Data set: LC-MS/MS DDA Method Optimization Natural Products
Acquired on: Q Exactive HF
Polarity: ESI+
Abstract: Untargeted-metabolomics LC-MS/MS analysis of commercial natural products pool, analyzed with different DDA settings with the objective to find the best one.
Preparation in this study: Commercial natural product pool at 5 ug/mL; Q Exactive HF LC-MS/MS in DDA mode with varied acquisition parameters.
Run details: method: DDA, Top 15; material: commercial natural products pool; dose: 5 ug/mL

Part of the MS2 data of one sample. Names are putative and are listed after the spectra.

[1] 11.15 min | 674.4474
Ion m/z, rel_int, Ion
74.097, 37.6, 
95.086, 5.8, C7H11+
107.086, 30.5, C8H11+
109.065, 6.5, C7H9O+
109.101, 5.8, C8H13+
111.081, 7.1, C7H11O+
123.081, 9.7, C8H11O+
125.096, 100.0, C8H13O+
143.107, 5.7, C8H15O2+
149.096, 45.9, C10H13O+
167.107, 11.6, C10H15O2+
189.127, 7.2, C13H17O+
247.169, 19.4, C16H23O2+
265.180, 29.2, C16H25O3+
287.200, 6.4, C19H27O2+
305.211, 11.0, C19H29O3+
389.269, 12.6, 
407.279, 15.7, C24H39O5+
411.288, 5.8, 
429.299, 12.3, 
447.310, 27.5, 
603.392, 10.9, C35H55O8+ loss of H9NO3
[2] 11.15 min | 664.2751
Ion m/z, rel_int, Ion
67.055, 12.0, C5H7+
74.097, 16.6, C4H12N+
93.070, 20.5, C7H9+
95.050, 19.7, C6H7O+
95.086, 67.5, C7H11+
105.070, 12.4, C8H9+
107.086, 45.6, C8H11+
109.065, 29.5, C7H9O+
109.101, 14.8, C8H13+
111.081, 22.2, C7H11O+
121.065, 14.6, C8H9O+
121.101, 11.4, C9H13+
123.081, 69.9, C8H11O+
135.081, 20.6, C9H11O+
145.101, 20.6, C11H13+
147.116, 11.7, C11H15+
151.075, 100.0, C9H11O2+
161.097, 19.5, C11H13O+
163.112, 30.5, C11H15O+
179.107, 25.5, C11H15O2+
191.107, 12.7, C12H15O2+
272.055, 39.6, C14H10NO5+
[3] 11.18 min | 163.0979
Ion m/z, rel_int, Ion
54.035, 61.4, C3H4N+
81.045, 58.4, C4H5N2+ loss of C4H6N2
82.053, 5.3, 
95.061, 9.2, C5H7N2+ loss of C3H4N2
122.072, 100.0, C6H8N3+ loss of C2H3N
123.079, 6.6, 
136.087, 33.4, C7H10N3+ loss of HCN
140.082, 8.6, 
163.098, 82.0, C8H11N4+ precursor
[4] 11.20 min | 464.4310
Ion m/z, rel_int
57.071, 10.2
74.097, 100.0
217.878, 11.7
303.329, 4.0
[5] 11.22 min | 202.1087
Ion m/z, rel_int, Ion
79.030, 5.7, C4H3N2+
93.045, 7.7, C5H5N2+
119.060, 4.9, C7H7N2+ loss of C3H5N3
120.056, 18.0, C6H6N3+ loss of C4H6N2
121.063, 6.1, 
134.071, 6.0, C7H8N3+ loss of C3H4N2
161.082, 100.0, C8H9N4+ loss of C2H3N
162.090, 6.4, 
175.097, 7.2, C9H11N4+ loss of HCN
179.093, 12.9, 
202.109, 32.8, C10H12N5+ precursor
[6] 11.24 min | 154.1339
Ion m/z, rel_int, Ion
57.045, 40.5, C2H5N2+ loss of C6H11N
57.071, 22.3, C4H9+ loss of C4H7N3
81.045, 13.0, C4H5N2+ loss of C4H11N
95.061, 5.3, C5H7N2+ loss of C3H9N
98.072, 100.0, C4H8N3+ loss of C4H8
98.096, 5.1, C6H12N+ loss of C2H4N2
112.087, 5.2, C5H10N3+ loss of C3H6
122.071, 13.3, 
154.134, 6.2, C8H16N3+ precursor
[7] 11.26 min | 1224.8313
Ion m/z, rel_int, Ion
136.088, 4.5, C7H10N3+
217.865, 7.6, 
292.197, 1.8, C10H23N9Na+
303.340, 2.4, 
377.252, 3.6, 
490.337, 2.6, 
504.350, 1.7, 
518.376, 1.9, 
561.374, 2.3, 
575.393, 5.2, 
646.432, 4.3, 
705.461, 1.6, 
832.559, 3.3, 
858.569, 3.8, 
886.616, 2.2, 
920.686, 1.6, 
1084.748, 11.1, 
1112.746, 26.6, 
1113.007, 3.1, 
1196.831, 5.8, 
1206.810, 7.4, 
1224.831, 100.0, C62H111N11NaO12+ precursor
[8] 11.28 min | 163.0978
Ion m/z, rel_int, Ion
54.035, 70.3, C3H4N+
81.045, 68.6, C4H5N2+ loss of C4H6N2
82.053, 6.0, 
95.061, 12.2, C5H7N2+ loss of C3H4N2
122.071, 100.0, C6H8N3+ loss of C2H3N
123.079, 7.5, 
136.087, 45.4, C7H10N3+ loss of HCN
140.082, 7.3, 
163.098, 89.7, C8H11N4+ precursor
[9] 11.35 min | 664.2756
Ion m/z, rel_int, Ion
67.055, 12.7, C5H7+
93.070, 21.9, C7H9+
95.050, 17.9, C6H7O+
95.086, 68.3, C7H11+
105.070, 12.3, C8H9+
107.086, 40.0, C8H11+
109.065, 25.9, C7H9O+
109.101, 16.0, C8H13+
111.081, 18.3, C7H11O+
119.086, 11.7, C9H11+
121.065, 13.2, C8H9O+
121.101, 10.7, C9H13+
123.081, 62.6, C8H11O+
135.080, 19.3, C9H11O+
137.096, 12.1, C9H13O+
145.101, 15.7, C11H13+
151.075, 100.0, C9H11O2+
161.096, 17.0, C11H13O+
163.112, 28.3, C11H15O+
179.107, 25.6, C11H15O2+
191.107, 12.4, C12H15O2+
272.055, 32.0, C14H10NO5+
[10] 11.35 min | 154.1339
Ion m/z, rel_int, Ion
57.045, 36.4, C2H5N2+ loss of C6H11N
57.071, 23.7, C4H9+ loss of C4H7N3
81.045, 11.3, C4H5N2+ loss of C4H11N
98.072, 100.0, C4H8N3+ loss of C4H8
98.096, 6.8, C6H12N+ loss of C2H4N2
112.087, 4.7, C5H10N3+ loss of C3H6
122.072, 11.9, 
[11] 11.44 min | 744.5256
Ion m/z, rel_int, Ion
74.097, 45.3, 
107.086, 34.0, C8H11+
109.101, 8.6, C8H13+
121.101, 9.7, C9H13+
123.081, 11.1, C8H11O+
125.096, 100.0, C8H13O+
137.097, 11.2, C9H13O+
139.112, 11.5, C9H15O+
149.096, 40.2, C10H13O+
167.107, 14.1, C10H15O2+
189.127, 8.8, C13H17O+
217.122, 8.5, C14H17O2+
261.185, 23.5, C17H25O2+
267.161, 11.4, 
279.195, 34.9, C17H27O3+
301.215, 8.7, 
319.228, 16.8, C20H31O3+
403.283, 8.5, 
421.296, 13.3, C25H41O5+
443.317, 14.5, 
461.326, 28.4, 
617.403, 13.2, 
[12] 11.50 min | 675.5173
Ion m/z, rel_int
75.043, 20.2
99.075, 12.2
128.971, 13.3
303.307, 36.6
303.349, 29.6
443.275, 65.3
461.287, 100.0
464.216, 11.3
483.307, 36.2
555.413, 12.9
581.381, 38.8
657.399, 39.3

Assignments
1 (674.4474): Composition C35H64NO11+; not identified further.
2 (664.2751): Composition C36H42NO11+; not identified further.
3 (163.0979): Composition C8H11N4+; not identified further.
4 (464.4310): Not annotated.
5 (202.1087): Composition C10H12N5+; not identified further.
6 (154.1339): Ion C8H16N3+, likely [M+H]+ of C8H15N3; structure open.
7 (1224.8313): Ion C62H111N11NaO12+, likely [M+Na]+ of C62H111N11O12; structure open.
8 (163.0978): Composition C8H11N4+; not identified further.
9 (664.2756): Composition C36H42NO11+; not identified further.
10 (154.1339): Ion C8H16N3+, likely [M+H]+ of C8H15N3; structure open.
11 (744.5256): Composition C40H74NO11+; not identified further.
12 (675.5173): No confident match or formula.
